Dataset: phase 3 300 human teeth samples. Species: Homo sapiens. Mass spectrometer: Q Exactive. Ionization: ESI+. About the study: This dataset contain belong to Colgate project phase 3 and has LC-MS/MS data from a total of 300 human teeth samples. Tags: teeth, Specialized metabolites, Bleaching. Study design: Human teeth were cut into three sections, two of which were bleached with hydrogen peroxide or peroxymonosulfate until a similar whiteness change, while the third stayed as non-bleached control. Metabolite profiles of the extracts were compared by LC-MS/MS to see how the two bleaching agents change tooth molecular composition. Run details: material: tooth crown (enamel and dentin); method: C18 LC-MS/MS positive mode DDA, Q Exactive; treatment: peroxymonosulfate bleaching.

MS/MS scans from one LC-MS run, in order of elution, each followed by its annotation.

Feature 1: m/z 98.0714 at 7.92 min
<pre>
54.0344  272 [C3H4N+ (loss of CH4N2)]
56.0500  27
57.0453  390 [C2H5N2+ (loss of C2H3N)]
71.0608  42 [C3H7N2+ (loss of HCN)]
81.0450  1000 [C4H5N2+ (loss of NH3)]
82.0483  71
82.0653  43
98.0715  986 [C4H8N3+ precursor]
</pre>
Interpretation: Composition C4H8N3+; not identified further. Confidence 1.00.

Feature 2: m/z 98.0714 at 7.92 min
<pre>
54.0344  278 [C3H4N+ (loss of CH4N2)]
56.0500  20
57.0453  403 [C2H5N2+ (loss of C2H3N)]
71.0607  36
81.0450  1000 [C4H5N2+ (loss of NH3)]
98.0714  981 [C4H8N3+ precursor]
</pre>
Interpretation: Composition C4H8N3+; not identified further. Confidence 1.00.

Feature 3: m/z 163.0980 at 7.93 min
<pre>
54.0344  476 [C3H4N+]
81.0450  531 [C4H5N2+ (loss of C4H6N2)]
82.0528  880
95.0605  43 [C5H7N2+ (loss of C3H4N2)]
105.0340  89
121.0638  123 [C6H7N3+•]
122.0717  585 [C6H8N3+ (loss of C2H3N)]
123.0794  1000
136.0881  98 [C7H10N3+ (loss of HCN)]
140.0822  129
144.8147  35
163.0981  720 [C8H11N4+ precursor]
</pre>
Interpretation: Composition C8H11N4+; not identified further. Confidence 1.00.

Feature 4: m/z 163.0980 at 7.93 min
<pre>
56.0499  27
58.9638  29
59.0609  92 [C2H7N2+]
79.0798  25
80.9483  44
81.0448  46 [C4H5N2+ (loss of C4H6N2)]
83.0242  264
83.0606  277 [C4H7N2+ (loss of C4H4N2)]
94.8745  28
97.0763  56 [C5H9N2+ (loss of C3H2N2)]
107.0607  94 [C6H7N2+ (loss of C2H4N2)]
111.0794  28
122.0716  191 [C6H8N3+ (loss of C2H3N)]
123.0666  32
123.0809  68
123.0912  46
124.0509  77
124.0874  1000 [C6H10N3+ (loss of C2HN)]
125.0826  135 [C5H9N4+ (loss of C3H2)]
125.0949  45
136.0869  37
148.0875  168
149.1298  37
</pre>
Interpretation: Composition C8H11N4+; not identified further. Confidence 0.98.

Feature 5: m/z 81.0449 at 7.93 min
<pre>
53.9980  26
54.0344  1000 [C3H4N+ (loss of HCN)]
81.0450  535 [C4H5N2+ precursor]
</pre>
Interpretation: Composition C4H5N2+; not identified further. Possibly formed in the source. Confidence 0.99.

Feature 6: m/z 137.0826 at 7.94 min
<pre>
54.0345  46 [C3H4N+ (loss of C3H5N3)]
55.0297  229 [C2H3N2+ (loss of C4H6N2)]
55.0421  204
56.0500  181 [C3H6N+ (loss of C3H3N3)]
68.0497  119 [C4H6N+ (loss of C2H3N3)]
69.0454  101 [C3H5N2+ (loss of C3H4N2)]
79.0294  76 [C4H3N2+ (loss of C2H6N2)]
83.0606  189 [C4H7N2+ (loss of C2H2N2)]
91.0543  72
95.0606  302 [C5H7N2+ (loss of CH2N2)]
95.0857  64
96.0557  1000 [C4H6N3+ (loss of C2H3N)]
96.0682  138
97.0631  44
97.0764  129 [C5H9N2+ (loss of CN2)]
109.0761  191
110.0716  171 [C5H8N3+ (loss of HCN)]
121.0759  84
137.0827  709 [C6H9N4+ precursor]
</pre>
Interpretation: Composition C6H9N4+; not identified further. Confidence 0.99.

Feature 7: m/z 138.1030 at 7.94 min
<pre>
54.0343  25 [C3H4N+ (loss of C4H8N2)]
55.0296  81 [C2H3N2+ (loss of C5H9N)]
55.0422  37
56.0501  375 [C3H6N+ (loss of C4H6N2)]
58.0656  23 [C3H8N+ (loss of C4H4N2)]
69.0451  68 [C3H5N2+ (loss of C4H7N)]
70.0657  40 [C4H8N+ (loss of C3H4N2)]
80.0498  39 [C5H6N+ (loss of C2H6N2)]
81.0450  66 [C4H5N2+ (loss of C3H7N)]
83.0607  43 [C4H7N2+ (loss of C3H5N)]
94.0652  33 [C6H8N+ (loss of CH4N2)]
95.0606  119 [C5H7N2+ (loss of C2H5N)]
95.0859  38
96.0557  208 [C4H6N3+ (loss of C3H6)]
97.0645  52
97.0763  228 [C5H9N2+ (loss of C2H3N)]
98.0475  132
98.0714  120 [C4H8N3+ (loss of C3H4)]
108.8742  24
109.0759  34 [C6H9N2+ (loss of CH3N)]
110.0713  46 [C5H8N3+ (loss of C2H4)]
111.0559  30
111.0921  25 [C6H11N2+ (loss of HCN)]
120.0817  28
121.0401  64
121.0563  23
121.0764  145 [C7H9N2+ (loss of NH3)]
121.0888  30
122.0714  90 [C6H8N3+ (loss of CH4)]
138.1029  1000 [C7H12N3+ precursor]
</pre>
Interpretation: Composition C7H12N3+; not identified further. Confidence 0.99.

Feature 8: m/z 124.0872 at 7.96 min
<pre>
56.0501  141 [C3H6N+ (loss of C3H4N2)]
58.0656  293 [C3H8N+ (loss of C3H2N2)]
59.0609  987 [C2H7N2+ (loss of C4H3N)]
68.0499  1000 [C4H6N+ (loss of C2H4N2)]
68.9462  76
70.0655  288 [C4H8N+ (loss of C2H2N2)]
81.0448  133 [C4H5N2+ (loss of C2H5N)]
82.0653  342 [C5H8N+ (loss of CH2N2)]
83.0607  279 [C4H7N2+ (loss of C2H3N)]
84.0446  390
84.0560  84 [C3H6N3+ (loss of C3H4)]
84.0638  114
84.0809  227 [C5H10N+ (loss of CN2)]
85.0763  528 [C4H9N2+ (loss of C2HN)]
86.0839  227
90.0440  82
97.0763  84 [C5H9N2+ (loss of HCN)]
109.0763  730
</pre>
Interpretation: Composition C6H10N3+; not identified further. Confidence 0.92.

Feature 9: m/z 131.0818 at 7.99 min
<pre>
56.9056  43
59.0608  218 [C2H7N2+ (loss of C3H4O2)]
60.0450  78 [C2H6NO+ (loss of C3H5NO)]
62.9296  60
70.0655  86 [C4H8N+ (loss of CH3NO2)]
72.0811  414 [C4H10N+ (loss of CHNO2)]
74.0969  114
85.0399  79 [C3H5N2O+ (loss of C2H6O)]
85.0762  1000 [C4H9N2+ (loss of CH2O2)]
87.0919  94 [C4H11N2+ (loss of CO2)]
88.0753  59 [C4H10NO+ (loss of HNCO)]
103.9555  46
113.0994  48
113.1078  76
121.9668  90
</pre>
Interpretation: Ion C5H11N2O2+, likely [M+H]+ of C5H10N2O2; structure open. Likely class: Carboxylic acids and derivatives. Confidence 0.82.
Structure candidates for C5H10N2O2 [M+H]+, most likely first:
0.20 O=C(O)C1CCCNN1
0.06 1-amino-l-proline, NN1CCCC1C(=O)O
0.05 piperazine-2-carboxylic acid, O=C(O)C1CNCCN1
0.69 none of these

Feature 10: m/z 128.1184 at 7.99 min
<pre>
59.0608  151 [C2H7N2+ (loss of C4H7N)]
60.0448  74
70.0655  414 [C4H8N+ (loss of C2H6N2)]
83.0607  84 [C4H7N2+ (loss of C2H7N)]
85.0761  365 [C4H9N2+ (loss of C2H5N)]
111.0919  1000 [C6H11N2+ (loss of NH3)]
128.1187  125 [C6H14N3+ precursor]
</pre>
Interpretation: Composition C6H14N3+; not identified further. Confidence 1.00.
Structure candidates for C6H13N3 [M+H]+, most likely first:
0.10 2-(2-methyl-4,5-dihydroimidazol-1-yl)ethanamine, CC1=NCCN1CCN
0.90 none of these

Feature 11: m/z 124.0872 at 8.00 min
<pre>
59.0608  5 [C2H7N2+ (loss of C4H3N)]
68.0499  9 [C4H6N+ (loss of C2H4N2)]
81.0450  10 [C4H5N2+ (loss of C2H5N)]
83.0606  82 [C4H7N2+ (loss of C2H3N)]
84.0447  34
107.0605  20 [C6H7N2+ (loss of NH3)]
109.0763  9
124.0873  1000 [C6H10N3+ precursor]
</pre>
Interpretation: Composition C6H10N3+; not identified further. Confidence 1.00.

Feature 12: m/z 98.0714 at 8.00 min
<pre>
54.0344  285 [C3H4N+ (loss of CH4N2)]
56.0500  28
57.0453  399 [C2H5N2+ (loss of C2H3N)]
71.0607  46 [C3H7N2+ (loss of HCN)]
81.0450  1000 [C4H5N2+ (loss of NH3)]
82.0483  68
82.0653  41
98.0714  982 [C4H8N3+ precursor]
</pre>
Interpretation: Composition C4H8N3+; not identified further. Confidence 1.00.

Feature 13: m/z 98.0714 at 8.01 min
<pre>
54.0343  183 [C3H4N+ (loss of CH4N2)]
57.0453  329 [C2H5N2+ (loss of C2H3N)]
60.9441  40
81.0450  771 [C4H5N2+ (loss of NH3)]
91.0597  52
98.0715  1000 [C4H8N3+ precursor]
</pre>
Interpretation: Composition C4H8N3+; not identified further. Confidence 1.00.

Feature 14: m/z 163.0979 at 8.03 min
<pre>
54.0343  384 [C3H4N+]
81.0450  394 [C4H5N2+ (loss of C4H6N2)]
82.0527  863
105.0333  103 [C5H3N3+•]
121.0636  142 [C6H7N3+•]
122.0716  548 [C6H8N3+ (loss of C2H3N)]
122.8952  67
123.0793  1000
136.0877  112 [C7H10N3+ (loss of HCN)]
136.9717  58
140.0819  170
163.0979  684 [C8H11N4+ precursor]
</pre>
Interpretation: Composition C8H11N4+; not identified further. Confidence 1.00.

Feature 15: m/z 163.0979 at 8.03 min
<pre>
56.0500  50 [C3H6N+]
59.0609  100 [C2H7N2+]
68.0496  31
80.9481  103
81.0448  93 [C4H5N2+ (loss of C4H6N2)]
83.0242  545
83.0561  59
83.0605  292 [C4H7N2+ (loss of C4H4N2)]
107.0603  114 [C6H7N2+ (loss of C2H4N2)]
111.0789  38
122.0715  213 [C6H8N3+ (loss of C2H3N)]
123.0663  43
123.0802  47
123.0922  76
124.0507  140
124.0874  1000 [C6H10N3+ (loss of C2HN)]
125.0728  48
125.0825  178 [C5H9N4+ (loss of C3H2)]
132.0455  30
138.1031  44
148.0872  239
</pre>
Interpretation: Composition C8H11N4+; not identified further. Confidence 0.98.

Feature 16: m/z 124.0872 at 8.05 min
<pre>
56.0500  107 [C3H6N+ (loss of C3H4N2)]
58.0656  306 [C3H8N+ (loss of C3H2N2)]
59.0609  972 [C2H7N2+ (loss of C4H3N)]
68.0499  1000 [C4H6N+ (loss of C2H4N2)]
70.0655  409 [C4H8N+ (loss of C2H2N2)]
81.0449  274 [C4H5N2+ (loss of C2H5N)]
82.0654  291 [C5H8N+ (loss of CH2N2)]
83.0604  316 [C4H7N2+ (loss of C2H3N)]
84.0445  320
84.0561  115 [C3H6N3+ (loss of C3H4)]
84.0640  126
84.0811  133 [C5H10N+ (loss of CN2)]
85.0763  638 [C4H9N2+ (loss of C2HN)]
86.0841  89
99.0915  142
108.0805  71
109.0763  704
</pre>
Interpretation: Composition C6H10N3+; not identified further. Confidence 0.92.

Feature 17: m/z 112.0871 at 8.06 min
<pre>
54.0343  21 [C3H4N+ (loss of C2H6N2)]
58.0657  23 [C3H8N+ (loss of C2H2N2)]
59.0610  20 [C2H7N2+ (loss of C3H3N)]
68.0498  45 [C4H6N+ (loss of CH4N2)]
69.0451  40 [C3H5N2+ (loss of C2H5N)]
70.0655  136 [C4H8N+ (loss of CH2N2)]
71.0607  131 [C3H7N2+ (loss of C2H3N)]
85.0763  48 [C4H9N2+ (loss of HCN)]
95.0604  63 [C5H7N2+ (loss of NH3)]
102.1207  11
110.0714  22
112.0872  1000 [C5H10N3+ precursor]
</pre>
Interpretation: Composition C5H10N3+; not identified further. Confidence 1.00.

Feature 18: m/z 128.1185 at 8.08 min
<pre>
59.0609  221 [C2H7N2+ (loss of C4H7N)]
60.0449  112
70.0655  508 [C4H8N+ (loss of C2H6N2)]
83.0605  68 [C4H7N2+ (loss of C2H7N)]
85.0762  348 [C4H9N2+ (loss of C2H5N)]
86.0714  34
111.0919  1000 [C6H11N2+ (loss of NH3)]
128.1185  146 [C6H14N3+ precursor]
</pre>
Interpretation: Composition C6H14N3+; not identified further. Confidence 1.00.
Structure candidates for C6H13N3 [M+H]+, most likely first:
0.10 2-(2-methyl-4,5-dihydroimidazol-1-yl)ethanamine, CC1=NCCN1CCN
0.90 none of these
